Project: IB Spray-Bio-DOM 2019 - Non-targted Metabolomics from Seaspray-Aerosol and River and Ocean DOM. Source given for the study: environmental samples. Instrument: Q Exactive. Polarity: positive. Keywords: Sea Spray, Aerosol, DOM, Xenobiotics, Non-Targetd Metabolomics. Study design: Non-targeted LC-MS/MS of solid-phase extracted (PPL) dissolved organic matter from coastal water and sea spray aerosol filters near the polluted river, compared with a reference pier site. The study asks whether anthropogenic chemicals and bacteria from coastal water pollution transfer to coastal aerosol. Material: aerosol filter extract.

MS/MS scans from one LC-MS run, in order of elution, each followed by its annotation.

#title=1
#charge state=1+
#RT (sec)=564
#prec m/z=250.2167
[83.086:9] (C6H11+ loss of C10H17NO)
[93.070:7] (C7H9+ loss of C9H19NO)
[95.086:8] (C7H11+ loss of C9H17NO)
[107.086:14] (C8H11+ loss of C8H17NO)
[109.101:6] (C8H13+ loss of C8H15NO)
[121.101:9]
[124.112:8] (C8H14N+ loss of C8H14O)
[125.096:4] (C8H13O+ loss of C8H15N)
[135.117:39] (C10H15+ loss of C6H13NO)
[138.091:25] (C8H12NO+ loss of C8H16)
[149.133:6] (C11H17+ loss of C5H11NO)
[152.144:12] (C10H18N+ loss of C6H10O)
[153.128:9] (C10H17O+ loss of C6H11N)
[166.159:5] (C11H20N+ loss of C5H8O)
[191.180:25] (C14H23+ loss of C2H5NO)
[194.154:5] (C12H20NO+ loss of C4H8)
[208.206:100] (C14H26N+ loss of C2H2O)
[209.190:26] (C14H25O+ loss of C2H3N)
[250.216:56] (C16H28NO+ precursor)
Interpretation: The ion is C16H28NO+. (p = 0.99)

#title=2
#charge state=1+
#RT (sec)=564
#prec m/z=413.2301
[81.070:16] (C6H9+)
[83.086:32] (C6H11+)
[93.070:10] (C7H9+)
[95.086:20] (C7H11+)
[98.984:42] (H4O4P+)
[101.096:37] (C6H13O+)
[107.086:12] (C8H11+)
[109.101:20] (C8H13+)
[115.076:13] (C6H11O2+)
[119.086:11] (C9H11+)
[121.101:14]
[125.000:17] (C2H6O4P+)
[133.101:11]
[135.117:10] (C10H15+)
[143.011:56] (C2H8O5P+)
[145.102:9] (C11H13+)
[187.037:8] (C4H12O6P+)
[199.073:31] (C6H16O5P+)
[243.100:100] (C8H20O6P+ loss of C10H18O2)
[299.162:9] (C12H28O6P+ loss of C6H10O2)
[343.189:43] (C14H32O7P+ loss of C4H6O)
[413.229:16] (C18H38O8P+ precursor)
Interpretation: C18H38O8P+; most likely C18H37O8P as [M+H]+. No structure assigned. Class: Organic phosphoric acids and derivatives. (p = 0.91)

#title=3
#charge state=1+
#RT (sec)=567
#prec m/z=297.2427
[81.070:93] (C6H9+)
[83.086:27] (C6H11+)
[93.070:40] (C7H9+)
[95.086:100] (C7H11+)
[97.065:19] (C6H9O+)
[107.086:41] (C8H11+ loss of C10H22O3)
[109.065:21] (C7H9O+ loss of C11H24O2)
[109.101:66] (C8H13+ loss of C10H20O3)
[119.086:23] (C9H11+ loss of C9H22O3)
[121.101:49]
[123.117:39] (C9H15+ loss of C9H18O3)
[133.101:28]
[135.117:40] (C10H15+ loss of C8H18O3)
[145.101:20] (C11H13+ loss of C7H20O3)
[147.117:23] (C11H15+ loss of C7H18O3)
[149.133:22] (C11H17+ loss of C7H16O3)
[159.117:20] (C12H15+ loss of C6H18O3)
[161.133:21] (C12H17+ loss of C6H16O3)
[261.186:34]
[261.222:30] (C18H29O+ loss of 2 H2O)
[279.196:39]
[279.232:76] (C18H31O2+ loss of H2O)
Interpretation: The ion is C18H33O3+. (p = 1.00)

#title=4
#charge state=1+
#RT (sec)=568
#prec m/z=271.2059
[81.070:74] (C6H9+ loss of C13H18O)
[83.086:31] (C6H11+ loss of C13H16O)
[85.065:34] (C5H9O+ loss of C14H18)
[93.070:34] (C7H9+ loss of C12H18O)
[95.086:100] (C7H11+ loss of C12H16O)
[105.070:28] (C8H9+ loss of C11H18O)
[107.086:35] (C8H11+ loss of C11H16O)
[109.065:29] (C7H9O+ loss of C12H18)
[109.101:73] (C8H13+ loss of C11H14O)
[119.086:33] (C9H11+ loss of C10H16O)
[121.101:34]
[123.117:26] (C9H15+ loss of C10H12O)
[133.101:37]
[147.117:32] (C11H15+ loss of C8H12O)
[161.133:25] (C12H17+ loss of C7H10O)
[173.132:26] (C13H17+ loss of C6H10O)
[183.117:25] (C14H15+ loss of C5H12O)
[185.133:50] (C14H17+ loss of C5H10O)
[197.133:50] (C15H17+ loss of C4H10O)
[199.148:41] (C15H19+ loss of C4H8O)
[211.149:26] (C16H19+ loss of C3H8O)
[271.206:68] (C19H27O+ precursor)
Interpretation: The ion is C19H27O+. (p = 1.00)

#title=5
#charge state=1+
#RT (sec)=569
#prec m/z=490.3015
[79.055:26] (C6H7+)
[81.070:64] (C6H9+)
[93.070:49] (C7H9+)
[95.086:65] (C7H11+)
[105.070:38] (C8H9+)
[107.086:51] (C8H11+)
[109.101:41] (C8H13+)
[119.086:50] (C9H11+)
[121.101:56]
[133.101:66]
[135.117:79] (C10H15+)
[147.117:56] (C11H15+)
[149.133:50] (C11H17+)
[159.117:30] (C12H15+)
[161.133:35] (C12H17+)
[173.133:30] (C13H17+)
[215.180:63] (C16H23+)
[239.180:26] (C18H23+)
[275.201:71]
[293.212:100] (C18H29O3+ loss of C6H15NO6)
[353.233:61] (C20H33O5+ loss of C4H11NO4)
[413.254:43] (C22H37O7+ loss of C2H7NO2)
Interpretation: C24H44NO9+; most likely C24H40O9 as [M+NH4]+. No structure assigned. Class: Carboxylic acids and derivatives. (p = 0.96)

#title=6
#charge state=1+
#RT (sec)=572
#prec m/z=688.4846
[103.075:13] (C5H11O2+)
[117.091:10] (C6H13O2+)
[131.070:100] (C6H11O3+)
[189.112:6] (C9H17O4+)
Interpretation: C33H70NO13+; most likely C33H66O13 as [M+NH4]+. No structure assigned. (p = 0.98).
Structure candidates for C33H66O13 [M+NH4]+, most likely first: 0.12 CC(O)COC(C)COC(C)COC(C)COC(C)COC(C)COC(C)COC(C)COC(C)COC(C)COC(C)C(=O)O (in silico); 0.06 CC(O)COC(C)COC(C)COC(C)COC(C)COC(C)COC(C)COC(C)COC(C)COC(C)COCCC(=O)O; 0.82 other

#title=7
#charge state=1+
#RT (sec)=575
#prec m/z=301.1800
[81.070:4] (C6H9+)
[95.086:10] (C7H11+)
[109.101:40] (C8H13+ loss of C11H12O3)
[117.070:4] (C9H9+ loss of C10H16O3)
[131.086:55] (C10H11+ loss of C9H14O3)
[133.065:6] (C9H9O+ loss of C10H16O2)
[143.086:8] (C11H11+ loss of C8H14O3)
[147.080:4] (C10H11O+ loss of C9H14O2)
[159.080:3] (C11H11O+ loss of C8H14O2)
[173.096:6] (C12H13O+ loss of C7H12O2)
[185.096:3] (C13H13O+ loss of C6H12O2)
[199.112:3] (C14H15O+ loss of C5H10O2)
[211.148:4] (C16H19+ loss of C3H6O3)
[237.164:4] (C18H21+ loss of CH2O2 + H2O)
[255.175:52] (C18H23O+ loss of CH2O2)
[301.180:100] (C19H25O3+ precursor)
Interpretation: C19H25O3+; most likely C19H24O3 as [M+H]+. No structure assigned. Class: Prenol lipids. (p = 0.97).
Structure candidates for C19H24O3 [M+H]+, most likely first: 0.49 Angustanoic acid G, CC(=O)c1ccc2c(c1)CCC1C(C)(C(=O)O)CCCC21C; 0.51 other

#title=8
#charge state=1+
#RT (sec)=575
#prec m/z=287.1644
[159.081:100] (C11H11O+ loss of C7H12O2)
[171.081:10] (C12H11O+ loss of C6H12O2)
[185.096:13] (C13H13O+ loss of C5H10O2)
[241.159:12] (C17H21O+ loss of CH2O2)
[287.165:51] (C18H23O3+ precursor)
Interpretation: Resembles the [M+H]+ spectrum of 1,4a-dimethyl-9-oxo-7-propan-2-yl-3,4,10,10a-tetrahydro-2H-phenanthrene-1-carboxylic acid (CC(C)c1ccc2c(c1)C(=O)CC1C(C)(C(=O)O)CCCC21C, m/z 315.1955); the precursor differs by -C2H4. So [M+H]+ of C18H22O3. Treat the relationship as a lead only.

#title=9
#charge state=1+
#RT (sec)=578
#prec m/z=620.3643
[83.086:8] (C6H11+)
[97.101:30] (C7H13+)
[107.086:10] (C8H11+)
[125.096:49] (C8H13O+)
[135.081:6]
[153.091:16] (C9H13O2+)
[171.102:12] (C9H15O3+)
[189.112:54] (C9H17O4+)
[227.128:100] (C12H19O4+)
[245.138:11] (C12H21O5+)
[379.212:9]
[397.222:53] (C21H33O7+)
[415.233:63] (C21H35O8+)
[549.306:9] (C30H45O9+ loss of H9NO3)
[567.317:20] (C30H47O10+ loss of 2 H2O + NH3)
[585.327:18] (C30H49O11+ loss of H2O + NH3)
Interpretation: Best ion formula, uncertain: C30H54NO12+.

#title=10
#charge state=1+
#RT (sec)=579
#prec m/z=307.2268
[81.070:49] (C6H9+)
[85.065:28] (C5H9O+)
[93.070:37] (C7H9+)
[95.086:60] (C7H11+)
[97.065:71] (C6H9O+)
[105.070:28] (C8H9+)
[107.086:40] (C8H11+)
[109.101:50] (C8H13+ loss of C11H18O3)
[119.086:30] (C9H11+ loss of C10H20O3)
[121.065:25] (C8H9O+ loss of C11H22O2)
[121.101:40]
[123.081:49]
[133.101:34]
[135.117:26] (C10H15+ loss of C9H16O3)
[137.096:28] (C9H13O+ loss of C10H18O2)
[145.101:28] (C11H13+ loss of C8H18O3)
[147.117:30] (C11H15+ loss of C8H16O3)
[159.117:28] (C12H15+ loss of C7H16O3)
[261.185:25] (C17H25O2+ loss of C2H6O)
[289.180:41]
[289.217:57] (C19H29O2+ loss of H2O)
[307.226:100] (C19H31O3+ precursor)
Interpretation: The ion is C19H31O3+. (p = 1.00)

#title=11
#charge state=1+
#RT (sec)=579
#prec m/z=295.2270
[81.070:91] (C6H9+)
[83.086:35] (C6H11+)
[93.070:54] (C7H9+)
[95.086:99] (C7H11+)
[97.065:30] (C6H9O+ loss of C12H22O2)
[105.070:34] (C8H9+ loss of C10H22O3)
[107.086:67] (C8H11+ loss of C10H20O3)
[109.101:79] (C8H13+ loss of C10H18O3)
[119.086:46] (C9H11+ loss of C9H20O3)
[121.101:72]
[123.081:36]
[123.117:49] (C9H15+ loss of C9H16O3)
[133.101:45]
[135.117:55] (C10H15+ loss of C8H16O3)
[137.096:29] (C9H13O+ loss of C9H18O2)
[147.117:39] (C11H15+ loss of C7H16O3)
[149.133:30] (C11H17+ loss of C7H14O3)
[175.148:28] (C13H19+ loss of C5H12O3)
[259.206:30] (C18H27O+ loss of 2 H2O)
[277.181:50]
[277.217:100] (C18H29O2+ loss of H2O)
[295.226:60] (C18H31O3+ precursor)
Interpretation: The ion is C18H31O3+. (p = 1.00)

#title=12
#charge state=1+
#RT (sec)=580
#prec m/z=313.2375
[79.054:25] (C6H7+)
[81.070:98] (C6H9+)
[83.086:36] (C6H11+)
[85.065:82] (C5H9O+)
[93.070:47] (C7H9+)
[95.086:100] (C7H11+)
[97.101:26] (C7H13+)
[99.081:25] (C6H11O+)
[107.086:51] (C8H11+)
[109.101:97] (C8H13+)
[113.060:40]
[119.086:31] (C9H11+ loss of C9H22O4)
[121.101:66]
[123.117:68] (C9H15+ loss of C9H18O4)
[125.096:27] (C8H13O+ loss of C10H20O3)
[127.112:32] (C8H15O+ loss of C10H18O3)
[133.101:37]
[135.117:62] (C10H15+ loss of C8H18O4)
[147.117:25] (C11H15+ loss of C7H18O4)
[149.133:36] (C11H17+ loss of C7H16O4)
[277.216:91] (C18H29O2+ loss of 2 H2O)
[295.227:41] (C18H31O3+ loss of H2O)
Interpretation: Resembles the [M+H-H2O]+ spectrum of FA 18:2;O3 (m/z 311.2217); the precursor differs by +H2. That gives C18H33O4+. Reads as two more hydrogens (a reduced form). Treat the relationship as a lead only.

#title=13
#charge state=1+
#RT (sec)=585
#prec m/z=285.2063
[79.054:27] (C6H7+)
[81.070:41] (C6H9+)
[83.086:21] (C6H11+)
[85.065:16] (C5H9O+)
[93.070:29] (C7H9+ loss of C9H20O4)
[95.086:46] (C7H11+ loss of C9H18O4)
[97.101:17] (C7H13+ loss of C9H16O4)
[107.086:27] (C8H11+ loss of C8H18O4)
[109.101:35] (C8H13+ loss of C8H16O4)
[119.086:24] (C9H11+ loss of C7H18O4)
[121.101:40]
[123.117:23] (C9H15+ loss of C7H14O4)
[127.112:22]
[133.101:31]
[135.117:19] (C10H15+ loss of C6H14O4)
[147.117:41] (C11H15+ loss of C5H14O4)
[165.128:20] (C11H17O+ loss of C5H12O3)
[203.180:39] (C15H23+ loss of CH6O4)
[221.190:51]
[249.185:100] (C16H25O2+ loss of 2 H2O)
[267.196:29] (C16H27O3+ loss of H2O)
[285.207:47] (C16H29O4+ precursor)
Interpretation: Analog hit: FA 18:2;O3 | [M+H-H2O]+ | delta -26.0157 | -C2H2. That gives C16H29O4+. Treat the relationship as a lead only.

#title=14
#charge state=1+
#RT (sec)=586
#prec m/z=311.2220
[81.070:65] (C6H9+)
[83.086:24] (C6H11+)
[93.070:39] (C7H9+)
[95.086:77] (C7H11+)
[97.101:23] (C7H13+)
[107.086:42] (C8H11+)
[109.101:60] (C8H13+)
[119.086:27] (C9H11+ loss of C9H20O4)
[121.101:43]
[123.081:22]
[123.117:28] (C9H15+ loss of C9H16O4)
[133.101:25]
[135.117:34] (C10H15+ loss of C8H16O4)
[137.096:22] (C9H13O+ loss of C9H18O3)
[145.101:21] (C11H13+ loss of C7H18O4)
[147.117:22] (C11H15+ loss of C7H16O4)
[237.221:30] (C16H29O+ loss of C2H2O3)
[247.206:35] (C17H27O+ loss of CH2O2 + H2O)
[265.217:28] (C17H29O2+ loss of CH2O2)
[275.201:81] (C18H27O2+ loss of 2 H2O)
[293.212:100] (C18H29O3+ loss of H2O)
[311.221:40] (C18H31O4+ precursor)
Interpretation: The ion is C18H31O4+. (p = 1.00)

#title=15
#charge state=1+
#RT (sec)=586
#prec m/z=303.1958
[81.070:18] (C6H9+)
[93.070:9] (C7H9+)
[95.086:25] (C7H11+)
[105.070:10] (C8H9+ loss of C11H18O3)
[107.086:11] (C8H11+ loss of C11H16O3)
[109.101:17] (C8H13+ loss of C11H14O3)
[119.086:11] (C9H11+ loss of C10H16O3)
[121.101:9]
[133.101:15]
[135.117:9] (C10H15+ loss of C9H12O3)
[145.101:12] (C11H13+ loss of C8H14O3)
[147.117:13] (C11H15+ loss of C8H12O3)
[159.117:11] (C12H15+ loss of C7H12O3)
[173.133:10] (C13H17+ loss of C6H10O3)
[197.133:12] (C15H17+ loss of C4H10O3)
[199.149:10] (C15H19+ loss of C4H8O3)
[211.148:12] (C16H19+ loss of C3H8O3)
[229.196:11] (C17H25+ loss of C2H2O3)
[239.180:29] (C18H23+ loss of CH2O2 + H2O)
[257.190:70] (C18H25O+ loss of CH2O2)
[285.185:43] (C19H25O2+ loss of H2O)
[303.195:100] (C19H27O3+ precursor)
Interpretation: The ion is C19H27O3+. (p = 1.00)

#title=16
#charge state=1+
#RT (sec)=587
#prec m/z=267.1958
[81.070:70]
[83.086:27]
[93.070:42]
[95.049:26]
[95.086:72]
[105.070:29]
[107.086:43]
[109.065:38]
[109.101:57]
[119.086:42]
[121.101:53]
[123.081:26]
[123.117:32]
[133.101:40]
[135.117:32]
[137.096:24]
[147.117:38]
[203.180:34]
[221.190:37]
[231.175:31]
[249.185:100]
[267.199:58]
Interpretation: No annotation.

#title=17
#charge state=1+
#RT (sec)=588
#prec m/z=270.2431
[81.070:78] (C6H9+ loss of C10H23NO2)
[83.086:57] (C6H11+ loss of C10H21NO2)
[85.065:22] (C5H9O+ loss of C11H23NO)
[93.070:23] (C7H9+ loss of C9H23NO2)
[95.086:100] (C7H11+ loss of C9H21NO2)
[97.101:62] (C7H13+ loss of C9H19NO2)
[107.086:27] (C8H11+ loss of C8H21NO2)
[109.101:76] (C8H13+ loss of C8H19NO2)
[111.117:39] (C8H15+ loss of C8H17NO2)
[121.101:39]
[123.117:47] (C9H15+ loss of C7H17NO2)
[133.101:29]
[135.117:40] (C10H15+ loss of C6H17NO2)
[137.133:29] (C10H17+ loss of C6H15NO2)
[139.112:21] (C9H15O+ loss of C7H17NO)
[147.117:27] (C11H15+ loss of C5H17NO2)
[161.133:26]
[217.196:64] (C16H25+ loss of 2 H2O + NH3)
[235.206:52] (C16H27O+ loss of H2O + NH3)
[252.204:31]
[252.233:28] (C16H30NO+ loss of H2O)
[270.244:52] (C16H32NO2+ precursor)
Interpretation: The ion is C16H32NO2+. (p = 0.99)

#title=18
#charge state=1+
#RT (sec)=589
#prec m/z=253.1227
[81.070:39] (C6H9+ loss of C11H8O2)
[83.086:15] (C6H11+ loss of C11H6O2)
[93.070:21] (C7H9+ loss of C10H8O2)
[95.086:49] (C7H11+ loss of C10H6O2)
[97.101:15]
[107.086:24] (C8H11+ loss of C9H6O2)
[109.065:15] (C7H9O+ loss of C10H8O)
[109.101:33]
[119.086:22] (C9H11+ loss of C8H6O2)
[121.101:23]
[123.117:17]
[127.076:15] (C7H11O2+ loss of C10H6)
[133.101:22]
[135.117:16]
[147.117:19]
[175.076:90] (C11H11O2+ loss of C6H6)
[175.148:15]
[217.195:16]
[225.185:42]
[235.112:100] (C17H15O+ loss of H2O)
[235.169:38]
[253.122:78] (C17H17O2+ precursor)
Interpretation: The ion is C17H17O2+. (p = 1.00)

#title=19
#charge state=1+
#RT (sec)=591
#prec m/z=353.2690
[81.070:28] (C6H9+)
[85.101:100] (C6H13+)
[93.070:19] (C7H9+)
[95.086:38] (C7H11+)
[105.070:20] (C8H9+)
[107.086:20] (C8H11+)
[109.101:30] (C8H13+)
[119.086:20] (C9H11+)
[121.101:20]
[131.086:13] (C10H11+)
[133.101:15]
[135.117:14] (C10H15+)
[145.101:18] (C11H13+)
[159.117:20] (C12H15+ loss of C9H22O4)
[161.133:23] (C12H17+ loss of C9H20O4)
[173.133:21] (C13H17+ loss of C8H20O4)
[185.133:15] (C14H17+ loss of C7H20O4)
[187.148:15] (C14H19+ loss of C7H18O4)
[281.135:28]
[287.237:17] (C20H31O+ loss of CH6O3)
[299.238:17] (C21H31O+ loss of 3 H2O)
[317.248:29] (C21H33O2+ loss of 2 H2O)
Interpretation: The ion is C21H37O4+. (p = 1.00)

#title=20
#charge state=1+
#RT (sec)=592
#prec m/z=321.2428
[81.070:31] (C6H9+)
[85.065:16] (C5H9O+)
[93.070:17] (C7H9+)
[95.086:37] (C7H11+)
[97.065:100] (C6H9O+)
[99.081:18] (C6H11O+)
[107.086:31] (C8H11+)
[109.065:18] (C7H9O+)
[109.101:32] (C8H13+)
[119.086:28] (C9H11+)
[121.101:21]
[127.076:22] (C7H11O2+ loss of C13H22O)
[133.101:17]
[135.081:24]
[137.096:34] (C9H13O+ loss of C11H20O2)
[145.101:13] (C11H13+ loss of C9H20O3)
[147.117:21] (C11H15+ loss of C9H18O3)
[155.107:20] (C9H15O2+ loss of C11H18O)
[159.117:17] (C12H15+ loss of C8H18O3)
[161.133:23] (C12H17+ loss of C8H16O3)
[303.232:25] (C20H31O2+ loss of H2O)
[321.243:55] (C20H33O3+ precursor)
Interpretation: The ion is C20H33O3+. (p = 1.00)

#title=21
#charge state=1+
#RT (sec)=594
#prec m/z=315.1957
[81.070:13] (C6H9+)
[93.070:7] (C7H9+)
[95.086:16] (C7H11+)
[105.070:3] (C8H9+)
[107.086:7] (C8H11+)
[109.101:9] (C8H13+)
[119.086:3] (C9H11+ loss of C11H16O3)
[121.101:6]
[123.117:5] (C9H15+ loss of C11H12O3)
[133.101:3]
[135.117:4] (C10H15+ loss of C10H12O3)
[147.081:4] (C10H11O+ loss of C10H16O2)
[147.117:4] (C11H15+ loss of C9H12O3)
[159.117:4] (C12H15+ loss of C8H12O3)
[161.096:4] (C11H13O+ loss of C9H14O2)
[187.112:5] (C13H15O+ loss of C7H12O2)
[189.128:4]
[251.180:6] (C19H23+ loss of CH2O2 + H2O)
[269.190:16] (C19H25O+ loss of CH2O2)
[279.232:11]
[297.185:6] (C20H25O2+ loss of H2O)
[315.196:100] (C20H27O3+ precursor)
Interpretation: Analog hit: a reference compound | C=C1CCC2C(C)(C(=O)O)CCCC2(C)C1CCC(=CCO)CO | [M+H-H2O]+ | delta -4.0313 | -H4. That gives C20H27O3+. Treat the relationship as a lead only.

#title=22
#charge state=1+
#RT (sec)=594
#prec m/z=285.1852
[81.070:12] (C6H9+)
[85.065:6] (C5H9O+)
[93.070:5] (C7H9+ loss of C12H16O2)
[95.086:14] (C7H11+ loss of C12H14O2)
[107.086:5] (C8H11+ loss of C11H14O2)
[109.101:11] (C8H13+ loss of C11H12O2)
[119.086:5] (C9H11+ loss of C10H14O2)
[121.101:5]
[123.117:5] (C9H15+ loss of C10H10O2)
[133.101:8]
[147.117:5] (C11H15+ loss of C8H10O2)
[155.086:10] (C12H11+ loss of C7H14O2)
[169.101:4] (C13H13+ loss of C6H12O2)
[197.133:100] (C15H17+ loss of C4H8O2)
[211.149:4] (C16H19+ loss of C3H6O2)
[221.190:6]
[225.128:7] (C16H17O+ loss of C3H8O)
[225.185:17]
[239.180:79] (C18H23+ loss of CH2O2)
[249.185:18]
[267.196:36]
[285.185:35] (C19H25O2+ precursor)
Interpretation: The ion is C19H25O2+. (p = 1.00)

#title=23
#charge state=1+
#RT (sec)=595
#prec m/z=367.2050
[95.086:4] (C7H11+)
[100.076:20] (C5H10NO+)
[135.026:14] (C8H7S+)
[137.042:5] (C8H9S+)
[163.021:25] (C9H7OS+)
[194.064:5] (C10H12NOS+ loss of C9H19NO2)
[236.111:100] (C13H18NOS+ loss of C6H13NO2)
[267.153:37] (C14H23N2OS+ loss of C5H8O2)
[367.207:9] (C19H31N2O3S+ precursor)
Interpretation: C19H31N2O3S+; most likely C19H30N2O3S as [M+H]+. No structure assigned. (p = 0.98)

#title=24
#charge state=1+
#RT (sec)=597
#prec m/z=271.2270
[81.070:70] (C6H9+ loss of C10H22O3)
[83.086:67] (C6H11+ loss of C10H20O3)
[93.070:29] (C7H9+ loss of C9H22O3)
[95.086:85] (C7H11+ loss of C9H20O3)
[97.101:72] (C7H13+ loss of C9H18O3)
[105.070:23]
[107.086:31] (C8H11+ loss of C8H20O3)
[109.101:50] (C8H13+ loss of C8H18O3)
[111.117:39] (C8H15+ loss of C8H16O3)
[119.086:41]
[121.101:41]
[123.117:29] (C9H15+ loss of C7H16O3)
[133.101:52]
[135.117:37] (C10H15+ loss of C6H16O3)
[137.133:22] (C10H17+ loss of C6H14O3)
[147.117:46] (C11H15+ loss of C5H16O3)
[151.112:23]
[161.133:42]
[175.148:21] (C13H19+ loss of C3H12O3)
[211.149:22]
[217.195:100] (C16H25+ loss of 3 H2O)
[235.206:61] (C16H27O+ loss of 2 H2O)
Interpretation: Level 3: related to the [M+H]+ ion of 12-Hydroxy lauric acid, O=C(O)CCCCCCCCCCCO, with +C4H6 (+54.0470 Da). That gives C16H30O3 ([M+H]+). The formula is firmer than the structure.

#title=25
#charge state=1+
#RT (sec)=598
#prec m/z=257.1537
[81.070:16] (C6H9+ loss of C11H12O2)
[83.086:11] (C6H11+ loss of C11H10O2)
[85.065:3] (C5H9O+ loss of C12H12O)
[93.070:4] (C7H9+ loss of C10H12O2)
[95.086:25] (C7H11+ loss of C10H10O2)
[97.101:10] (C7H13+ loss of C10H8O2)
[100.076:4]
[107.086:4] (C8H11+ loss of C9H10O2)
[109.101:16] (C8H13+ loss of C9H8O2)
[111.117:4] (C8H15+ loss of C9H6O2)
[119.086:4] (C9H11+ loss of C8H10O2)
[121.101:6]
[123.117:8] (C9H15+ loss of C8H6O2)
[133.101:5]
[135.117:3] (C10H15+ loss of C7H6O2)
[137.133:4] (C10H17+ loss of C7H4O2)
[147.117:4] (C11H15+ loss of C6H6O2)
[203.180:6]
[221.190:4]
[227.107:7] (C15H15O2+ loss of C2H6)
[242.130:6] (C16H18O2+•)
[257.154:100] (C17H21O2+ precursor)
Interpretation: The ion is C17H21O2+. (p = 0.99)
